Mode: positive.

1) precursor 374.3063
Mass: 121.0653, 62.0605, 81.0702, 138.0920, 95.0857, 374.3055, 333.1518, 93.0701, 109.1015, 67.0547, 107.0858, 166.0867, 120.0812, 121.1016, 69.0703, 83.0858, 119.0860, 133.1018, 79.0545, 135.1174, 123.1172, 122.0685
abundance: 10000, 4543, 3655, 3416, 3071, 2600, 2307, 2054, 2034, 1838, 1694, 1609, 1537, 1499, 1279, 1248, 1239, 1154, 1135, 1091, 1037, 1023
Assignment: Fragments are those of a N-acylethanolamine. Mass fits NAE 22:5, C24H39NO2, as [M+H]+. Retention time: 5.5 min.
Peak assignments: 62.0605 C2H8NO+; 67.0547 C5H7+; 69.0703 C5H9+; 79.0545 C6H7+; 81.0702 C6H9+; 83.0858 C6H11+; 93.0701 C7H9+; 95.0857 C7H11+; 107.0858 C8H11+; 109.1015 C8H13+; 119.0860 C9H11+; 120.0812 C8H10N+; 121.0653 C8H9O+; 121.1016 C9H13+; 123.1172 C9H15+; 133.1018 C10H13+; 135.1174 C10H15+; 138.0920 C8H12NO+; 166.0867 C9H12NO2+; 374.3055 C24H40NO2+ precursor

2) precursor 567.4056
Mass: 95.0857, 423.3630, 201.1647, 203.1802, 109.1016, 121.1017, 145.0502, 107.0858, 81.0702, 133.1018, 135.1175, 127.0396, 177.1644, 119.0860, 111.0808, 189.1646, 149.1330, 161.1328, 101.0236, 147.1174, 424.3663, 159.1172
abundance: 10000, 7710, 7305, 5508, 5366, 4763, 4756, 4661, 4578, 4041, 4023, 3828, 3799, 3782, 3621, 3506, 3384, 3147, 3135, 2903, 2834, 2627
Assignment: Composition C36H55O5+; not identified further. Class: Prenol lipids. Estimated probability 0.97. Retention time: 5.6 min.
Peak assignments: 81.0702 C6H9+; 95.0857 C7H11+; 101.0236 C4H5O3+; 107.0858 C8H11+; 109.1016 C8H13+; 111.0808 C7H11O+; 119.0860 C9H11+; 121.1017 C9H13+; 127.0396 C6H7O3+; 133.1018 C10H13+; 135.1175 C10H15+; 145.0502 C6H9O4+; 147.1174 C11H15+; 149.1330 C11H17+; 159.1172 C12H15+; 161.1328 C12H17+; 177.1644 C13H21+; 189.1646 C14H21+; 201.1647 C15H21+; 203.1802 C15H23+; 423.3630 C30H47O+

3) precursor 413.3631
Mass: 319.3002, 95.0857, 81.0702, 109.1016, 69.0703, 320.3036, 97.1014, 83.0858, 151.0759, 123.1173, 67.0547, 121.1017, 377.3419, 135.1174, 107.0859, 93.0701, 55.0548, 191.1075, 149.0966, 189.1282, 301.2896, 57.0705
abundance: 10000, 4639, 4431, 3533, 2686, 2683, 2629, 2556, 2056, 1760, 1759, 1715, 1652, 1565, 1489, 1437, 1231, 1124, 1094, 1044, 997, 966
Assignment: C25H49O4+; most likely C25H48O4 as [M+H]+. No structure assigned. Estimated probability 0.93. Retention time: 5.6 min.
Peak assignments: 55.0548 C4H7+; 57.0705 C4H9+; 67.0547 C5H7+; 69.0703 C5H9+; 81.0702 C6H9+; 83.0858 C6H11+; 93.0701 C7H9+; 95.0857 C7H11+; 97.1014 C7H13+; 107.0859 C8H11+; 109.1016 C8H13+; 121.1017 C9H13+; 123.1173 C9H15+; 135.1174 C10H15+; 149.0966 C10H13O+; 151.0759 C9H11O2+; 189.1282 C13H17O+; 301.2896 C22H37+; 319.3002 C22H39O+ (loss of C3H10O3); 377.3419 C25H45O2+ (loss of 2 H2O)

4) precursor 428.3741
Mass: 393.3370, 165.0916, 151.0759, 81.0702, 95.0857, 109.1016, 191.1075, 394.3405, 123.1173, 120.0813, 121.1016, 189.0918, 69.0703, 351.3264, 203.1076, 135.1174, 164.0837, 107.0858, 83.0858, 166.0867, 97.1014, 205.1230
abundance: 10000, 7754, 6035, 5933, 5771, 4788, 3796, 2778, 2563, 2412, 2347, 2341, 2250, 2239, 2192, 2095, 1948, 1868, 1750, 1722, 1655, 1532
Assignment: Composition C25H50NO4+; not identified further. Estimated probability 0.93. Retention time: 5.7 min.
Peak assignments: 69.0703 C5H9+; 81.0702 C6H9+; 83.0858 C6H11+; 95.0857 C7H11+; 97.1014 C7H13+; 107.0858 C8H11+; 109.1016 C8H13+; 121.1016 C9H13+; 123.1173 C9H15+; 135.1174 C10H15+; 151.0759 C9H11O2+; 164.0837 C10H12O2+•; 165.0916 C10H13O2+; 166.0867 C9H12NO2+; 191.1075 C12H15O2+; 205.1230 C13H17O2+; 351.3264 C23H43O2+ (loss of C2H7NO2); 393.3370 C25H45O3+ (loss of H2O + NH3)

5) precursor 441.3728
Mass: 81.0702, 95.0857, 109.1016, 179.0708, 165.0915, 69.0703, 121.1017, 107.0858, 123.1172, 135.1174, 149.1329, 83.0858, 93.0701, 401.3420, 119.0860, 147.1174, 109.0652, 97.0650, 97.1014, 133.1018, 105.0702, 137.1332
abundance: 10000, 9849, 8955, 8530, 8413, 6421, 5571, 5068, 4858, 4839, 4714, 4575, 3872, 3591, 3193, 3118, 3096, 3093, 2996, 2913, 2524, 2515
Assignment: The ion is best explained as C30H49O2+. Retention time: 5.7 min.
Peak assignments: 69.0703 C5H9+; 81.0702 C6H9+; 83.0858 C6H11+; 93.0701 C7H9+; 95.0857 C7H11+; 97.0650 C6H9O+; 97.1014 C7H13+; 105.0702 C8H9+; 107.0858 C8H11+; 109.0652 C7H9O+; 109.1016 C8H13+; 119.0860 C9H11+; 121.1017 C9H13+; 123.1172 C9H15+; 133.1018 C10H13+; 135.1174 C10H15+; 137.1332 C10H17+; 147.1174 C11H15+; 149.1329 C11H17+; 165.0915 C10H13O2+; 401.3420 C27H45O2+ (loss of C3H4)

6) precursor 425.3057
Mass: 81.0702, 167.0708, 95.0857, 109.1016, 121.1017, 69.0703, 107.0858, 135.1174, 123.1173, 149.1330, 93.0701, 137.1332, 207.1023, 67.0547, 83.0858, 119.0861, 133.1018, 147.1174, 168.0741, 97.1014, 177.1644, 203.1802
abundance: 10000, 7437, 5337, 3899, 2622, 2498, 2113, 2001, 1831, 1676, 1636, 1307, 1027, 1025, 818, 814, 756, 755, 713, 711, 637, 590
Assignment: Composition C28H41O3+; not identified further. Class: Prenol lipids. Estimated probability 1.00. Retention time: 5.9 min.
Peak assignments: 67.0547 C5H7+; 69.0703 C5H9+; 81.0702 C6H9+; 83.0858 C6H11+; 93.0701 C7H9+; 95.0857 C7H11+; 97.1014 C7H13+; 107.0858 C8H11+; 109.1016 C8H13+; 119.0861 C9H11+; 121.1017 C9H13+; 123.1173 C9H15+; 133.1018 C10H13+; 135.1174 C10H15+; 137.1332 C10H17+; 147.1174 C11H15+; 149.1330 C11H17+; 167.0708 C9H11O3+; 177.1644 C13H21+; 203.1802 C15H23+; 207.1023 C12H15O3+

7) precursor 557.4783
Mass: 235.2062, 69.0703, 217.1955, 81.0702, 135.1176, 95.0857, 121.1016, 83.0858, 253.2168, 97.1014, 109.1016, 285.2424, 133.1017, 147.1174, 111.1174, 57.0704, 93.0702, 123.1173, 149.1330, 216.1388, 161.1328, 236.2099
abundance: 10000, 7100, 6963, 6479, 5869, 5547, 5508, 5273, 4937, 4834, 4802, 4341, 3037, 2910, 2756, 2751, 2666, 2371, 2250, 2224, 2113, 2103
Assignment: Ion C33H65O6+; neutral C33H64O6, RDBE 2; structure open. Retention time: 6.0 min.
Peak assignments: 57.0704 C4H9+; 69.0703 C5H9+; 81.0702 C6H9+; 83.0858 C6H11+; 93.0702 C7H9+; 95.0857 C7H11+; 97.1014 C7H13+; 109.1016 C8H13+; 111.1174 C8H15+; 121.1016 C9H13+; 123.1173 C9H15+; 133.1017 C10H13+; 135.1176 C10H15+; 147.1174 C11H15+; 149.1330 C11H17+; 161.1328 C12H17+; 217.1955 C16H25+; 235.2062 C16H27O+; 253.2168 C16H29O2+; 285.2424 C17H33O3+

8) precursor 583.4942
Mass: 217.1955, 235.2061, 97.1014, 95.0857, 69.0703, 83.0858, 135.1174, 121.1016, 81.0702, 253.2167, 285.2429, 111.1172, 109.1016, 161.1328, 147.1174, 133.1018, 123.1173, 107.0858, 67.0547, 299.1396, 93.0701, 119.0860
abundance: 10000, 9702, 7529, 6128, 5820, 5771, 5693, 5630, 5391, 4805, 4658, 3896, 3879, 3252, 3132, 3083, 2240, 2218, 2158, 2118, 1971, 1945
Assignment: Composition C35H67O6+; not identified further. This ion alone may not settle the call. Estimated probability 0.90. Retention time: 6.0 min.
Peak assignments: 67.0547 C5H7+; 69.0703 C5H9+; 81.0702 C6H9+; 83.0858 C6H11+; 93.0701 C7H9+; 95.0857 C7H11+; 97.1014 C7H13+; 107.0858 C8H11+; 109.1016 C8H13+; 111.1172 C8H15+; 119.0860 C9H11+; 121.1016 C9H13+; 123.1173 C9H15+; 133.1018 C10H13+; 135.1174 C10H15+; 147.1174 C11H15+; 161.1328 C12H17+; 217.1955 C16H25+; 235.2061 C16H27O+; 253.2167 C16H29O2+; 285.2429 C17H33O3+

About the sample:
Source: Mus musculus
MS platform: Q Exactive
Material: feces
Title: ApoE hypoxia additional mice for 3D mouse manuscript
